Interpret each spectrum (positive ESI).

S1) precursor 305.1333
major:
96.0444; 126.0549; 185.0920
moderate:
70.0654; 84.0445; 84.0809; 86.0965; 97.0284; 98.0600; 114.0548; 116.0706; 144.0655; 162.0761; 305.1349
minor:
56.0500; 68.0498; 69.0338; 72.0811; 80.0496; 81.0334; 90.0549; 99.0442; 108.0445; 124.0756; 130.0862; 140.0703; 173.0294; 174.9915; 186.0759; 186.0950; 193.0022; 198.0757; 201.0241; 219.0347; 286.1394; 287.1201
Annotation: The ion is C12H21N2O7+. Retention 23 s.
Peaks: 56.0500 C3H6N+ | 68.0498 C4H6N+ | 70.0654 C4H8N+ | 72.0811 C4H10N+ | 80.0496 C5H6N+ | 84.0445 C4H6NO+ | 84.0809 C5H10N+ | 86.0965 C5H12N+ | 90.0549 C3H8NO2+ | 96.0444 C5H6NO+ | 97.0284 C5H5O2+ | 98.0600 C5H8NO+ | 99.0442 C5H7O2+ | 108.0445 C6H6NO+ (loss of C6H15NO6) | 114.0548 C5H8NO2+ (loss of C7H13NO5) | 116.0706 C5H10NO2+ (loss of C7H11NO5) | 126.0549 C6H8NO2+ (loss of C6H13NO5) | 130.0862 C6H12NO2+ (loss of C6H9NO5) | 144.0655 C6H10NO3+ (loss of C6H11NO4) | 162.0761 C6H12NO4+ (loss of C6H9NO3) | 185.0920 C8H13N2O3+ (loss of C4H8O4) | 186.0759 C8H12NO4+ (loss of C4H9NO3) | 305.1349 C12H21N2O7+ precursor
Structure candidates for C12H22N2O8 [M+H-H2O]+, most likely first: 0.30 CC(NC(=O)C(C)OC1C(N)C(O)OC(CO)C1O)C(=O)O | 0.70 other

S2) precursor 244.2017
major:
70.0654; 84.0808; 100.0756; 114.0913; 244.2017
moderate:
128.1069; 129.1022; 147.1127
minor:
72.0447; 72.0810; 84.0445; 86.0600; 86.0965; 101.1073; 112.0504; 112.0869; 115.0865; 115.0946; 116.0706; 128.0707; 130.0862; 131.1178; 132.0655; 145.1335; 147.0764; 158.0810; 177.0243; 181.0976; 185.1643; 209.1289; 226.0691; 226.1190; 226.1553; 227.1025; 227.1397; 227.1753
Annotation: The ion is C12H26N3O2+. Class: Carboxylic acids and derivatives. Retention 24 s.
Peaks: 70.0654 C4H8N+ (loss of C8H18N2O2) | 72.0810 C4H10N+ (loss of C8H16N2O2) | 84.0445 C4H6NO+ (loss of C8H20N2O) | 84.0808 C5H10N+ (loss of C7H16N2O2) | 86.0600 C4H8NO+ (loss of C8H18N2O) | 86.0965 C5H12N+ (loss of C7H14N2O2) | 100.0756 C5H10NO+ (loss of C7H16N2O) | 101.1073 C5H13N2+ (loss of C7H13NO2) | 114.0913 C6H12NO+ (loss of C6H14N2O) | 116.0706 C5H10NO2+ (loss of C7H16N2) | 128.1069 C7H14NO+ (loss of C5H12N2O) | 129.1022 C6H13N2O+ (loss of C6H13NO) | 130.0862 C6H12NO2+ (loss of C6H14N2) | 147.1127 C6H15N2O2+ (loss of C6H11N) | 227.1753 C12H23N2O2+ (loss of NH3) | 244.2017 C12H26N3O2+ precursor

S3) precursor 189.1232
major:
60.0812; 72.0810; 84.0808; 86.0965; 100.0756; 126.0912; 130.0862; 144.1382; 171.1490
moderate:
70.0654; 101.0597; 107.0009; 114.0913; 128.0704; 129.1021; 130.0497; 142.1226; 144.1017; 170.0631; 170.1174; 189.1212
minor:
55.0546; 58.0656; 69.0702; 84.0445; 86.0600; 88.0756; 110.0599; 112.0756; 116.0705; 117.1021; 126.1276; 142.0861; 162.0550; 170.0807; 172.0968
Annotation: C8H17N2O3+; most likely C8H16N2O3 as [M+H]+. No structure assigned. Retention 24 s.
Peaks: 55.0546 C4H7+ (loss of C4H10N2O3) | 58.0656 C3H8N+ (loss of C5H9NO3) | 60.0812 C3H10N+ (loss of C5H7NO3) | 69.0702 C5H9+ (loss of C3H8N2O3) | 70.0654 C4H8N+ (loss of C4H9NO3) | 72.0810 C4H10N+ (loss of C4H7NO3) | 84.0445 C4H6NO+ (loss of C4H11NO2) | 84.0808 C5H10N+ (loss of C3H7NO3) | 86.0600 C4H8NO+ (loss of C4H9NO2) | 86.0965 C5H12N+ (loss of C3H5NO3) | 88.0756 C4H10NO+ (loss of C4H7NO2) | 100.0756 C5H10NO+ (loss of C3H7NO2) | 101.0597 C5H9O2+ (loss of C3H8N2O) | 110.0599 C6H8NO+ (loss of C2H9NO2) | 112.0756 C6H10NO+ (loss of C2H7NO2) | 114.0913 C6H12NO+ (loss of C2H5NO2) | 116.0705 C5H10NO2+ (loss of C3H7NO) | 117.1021 C5H13N2O+ (loss of C3H4O2) | 126.0912 C7H12NO+ (loss of CH5NO2) | 128.0704 C6H10NO2+ (loss of C2H7NO) | 129.1021 C6H13N2O+ (loss of C2H4O2) | 130.0497 C5H8NO3+ (loss of C3H9N) | 130.0862 C6H12NO2+ (loss of C2H5NO) | 142.0861 C7H12NO2+ (loss of CH5NO) | 144.1017 C7H14NO2+ (loss of CH3NO) | 172.0968 C8H14NO3+ (loss of NH3) | 189.1212 C8H17N2O3+ precursor
Structure candidates for C8H16N2O3 [M+H]+, most likely first: 0.06 N-alpha-acetyllysine, CC(=O)NC(CCCCN)C(=O)O | 0.06 2-(5-aminopentanoylamino)propanoic acid, CC(NC(=O)CCCCN)C(=O)O | 0.05 Ala-Val, CC(N)C(=O)NC(C(=O)O)C(C)C | 0.03 2-(3-aminopropanoylamino)-3-methylbutanoic acid, CC(C)C(NC(=O)CCN)C(=O)O | 0.80 other

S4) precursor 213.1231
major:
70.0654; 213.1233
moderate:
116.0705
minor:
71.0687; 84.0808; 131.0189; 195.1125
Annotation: The ion is C10H17N2O3+. Class: Carboxylic acids and derivatives. Retention 22 s.
Peaks: 70.0654 C4H8N+ (loss of C6H9NO3) | 84.0808 C5H10N+ (loss of C5H7NO3) | 116.0705 C5H10NO2+ (loss of C5H7NO) | 213.1233 C10H17N2O3+ precursor

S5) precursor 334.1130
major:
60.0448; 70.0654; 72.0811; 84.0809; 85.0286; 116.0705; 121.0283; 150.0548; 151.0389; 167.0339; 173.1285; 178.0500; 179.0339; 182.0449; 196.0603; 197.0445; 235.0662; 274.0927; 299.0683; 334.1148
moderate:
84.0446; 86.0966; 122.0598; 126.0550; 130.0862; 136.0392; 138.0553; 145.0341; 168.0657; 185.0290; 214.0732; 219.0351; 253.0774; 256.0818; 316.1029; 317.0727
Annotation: The ion is C13H20NO9+. Retention 23 s.
Peaks: 60.0448 C2H6NO+ | 70.0654 C4H8N+ | 72.0811 C4H10N+ | 84.0446 C4H6NO+ | 84.0809 C5H10N+ | 85.0286 C4H5O2+ | 86.0966 C5H12N+ | 116.0705 C5H10NO2+ | 121.0283 C7H5O2+ | 122.0598 C7H8NO+ | 126.0550 C6H8NO2+ | 130.0862 C6H12NO2+ | 136.0392 C7H6NO2+ (loss of C6H14O7) | 138.0553 C7H8NO2+ (loss of C6H12O7) | 150.0548 C8H8NO2+ (loss of C5H12O7) | 151.0389 C8H7O3+ (loss of C5H13NO6) | 167.0339 C8H7O4+ (loss of C5H13NO5) | 168.0657 C8H10NO3+ (loss of C5H10O6) | 178.0500 C9H8NO3+ (loss of C4H12O6) | 179.0339 C9H7O4+ (loss of C4H13NO5) | 182.0449 C8H8NO4+ (loss of C5H12O5) | 185.0290 C4H9O8+ (loss of C9H11NO) | 196.0603 C9H10NO4+ (loss of C4H10O5) | 197.0445 C9H9O5+ (loss of C4H11NO4) | 256.0818 C11H14NO6+ (loss of C2H6O3) | 274.0927 C11H16NO7+ (loss of C2H4O2) | 316.1029 C13H18NO8+ (loss of H2O) | 334.1148 C13H20NO9+ precursor

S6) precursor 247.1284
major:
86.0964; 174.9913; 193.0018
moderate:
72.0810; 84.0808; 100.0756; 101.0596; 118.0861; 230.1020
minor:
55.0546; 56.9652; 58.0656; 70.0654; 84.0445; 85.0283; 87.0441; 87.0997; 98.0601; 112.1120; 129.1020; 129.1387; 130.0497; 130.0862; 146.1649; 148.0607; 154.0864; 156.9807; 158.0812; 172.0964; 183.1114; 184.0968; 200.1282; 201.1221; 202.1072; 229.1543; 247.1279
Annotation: C10H19N2O5+; most likely C10H18N2O5 as [M+H]+. No structure assigned. Class: Carboxylic acids and derivatives. Retention 22 s.
Peaks: 70.0654 C4H8N+ (loss of C6H11NO5) | 72.0810 C4H10N+ (loss of C6H9NO5) | 84.0445 C4H6NO+ (loss of C6H13NO4) | 84.0808 C5H10N+ (loss of C5H9NO5) | 85.0283 C4H5O2+ (loss of C6H14N2O3) | 86.0964 C5H12N+ (loss of C5H7NO5) | 100.0756 C5H10NO+ (loss of C5H9NO4) | 101.0596 C5H9O2+ (loss of C5H10N2O3) | 112.1120 C7H14N+ (loss of C3H5NO5) | 118.0861 C5H12NO2+ (loss of C5H7NO3) | 130.0497 C5H8NO3+ (loss of C5H11NO2) | 130.0862 C6H12NO2+ (loss of C4H7NO3) | 158.0812 C7H12NO3+ (loss of C3H7NO2) | 172.0964 C8H14NO3+ (loss of C2H5NO2) | 184.0968 C9H14NO3+ (loss of CH5NO2) | 230.1020 C10H16NO5+ (loss of NH3) | 247.1279 C10H19N2O5+ precursor

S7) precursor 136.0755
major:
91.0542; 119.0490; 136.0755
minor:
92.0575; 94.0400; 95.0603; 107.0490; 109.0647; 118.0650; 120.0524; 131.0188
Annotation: The ion is C8H10NO+. May be an in-source fragment. Retention 22 s.
Peaks: 91.0542 C7H7+ (loss of CH3NO) | 119.0490 C8H7O+ (loss of NH3) | 136.0755 C8H10NO+ precursor

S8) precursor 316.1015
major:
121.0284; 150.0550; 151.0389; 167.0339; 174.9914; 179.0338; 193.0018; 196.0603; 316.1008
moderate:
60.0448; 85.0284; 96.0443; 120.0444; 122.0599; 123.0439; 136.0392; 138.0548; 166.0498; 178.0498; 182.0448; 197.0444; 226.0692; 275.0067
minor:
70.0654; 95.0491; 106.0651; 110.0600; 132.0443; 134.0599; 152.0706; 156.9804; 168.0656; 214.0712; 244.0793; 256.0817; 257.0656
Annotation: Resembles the [M+H-2H2O]+ spectrum of N-acetylneuraminate (CC(=O)NC1C(O)CC(O)(C(=O)O)OC1C(O)C(O)CO, m/z 274.0921); the precursor differs by +C2H2O. Ion formula C13H18NO8+. The link is tentative. Possibly an in-source product of S5. Retention 22 s.
Peaks: 60.0448 C2H6NO+ | 85.0284 C4H5O2+ | 95.0491 C6H7O+ | 96.0443 C5H6NO+ | 106.0651 C7H8N+ | 110.0600 C6H8NO+ | 120.0444 C7H6NO+ (loss of C6H12O7) | 121.0284 C7H5O2+ (loss of C6H13NO6) | 122.0599 C7H8NO+ (loss of C6H10O7) | 123.0439 C7H7O2+ (loss of C6H11NO6) | 132.0443 C8H6NO+ (loss of C5H12O7) | 136.0392 C7H6NO2+ (loss of C6H12O6) | 138.0548 C7H8NO2+ (loss of C6H10O6) | 150.0550 C8H8NO2+ (loss of C5H10O6) | 151.0389 C8H7O3+ (loss of C5H11NO5) | 152.0706 C8H10NO2+ (loss of C5H8O6) | 166.0498 C8H8NO3+ (loss of C5H10O5) | 167.0339 C8H7O4+ (loss of C5H11NO4) | 168.0656 C8H10NO3+ (loss of C5H8O5) | 178.0498 C9H8NO3+ (loss of C4H10O5) | 179.0338 C9H7O4+ (loss of C4H11NO4) | 182.0448 C8H8NO4+ (loss of C5H10O4) | 196.0603 C9H10NO4+ (loss of C4H8O4) | 197.0444 C9H9O5+ (loss of C4H9NO3) | 214.0712 C9H12NO5+ (loss of C4H6O3) | 256.0817 C11H14NO6+ (loss of C2H4O2) | 257.0656 C11H13O7+ (loss of C2H5NO) | 316.1008 C13H18NO8+ precursor

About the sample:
Species: Homo sapiens
Mass spectrometer: Q Exactive
Preparation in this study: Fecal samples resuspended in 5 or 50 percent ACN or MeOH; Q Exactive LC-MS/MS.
Extract: 5% methanol
Material: feces
Study: Fecal characterization test dataset
Keywords: feces
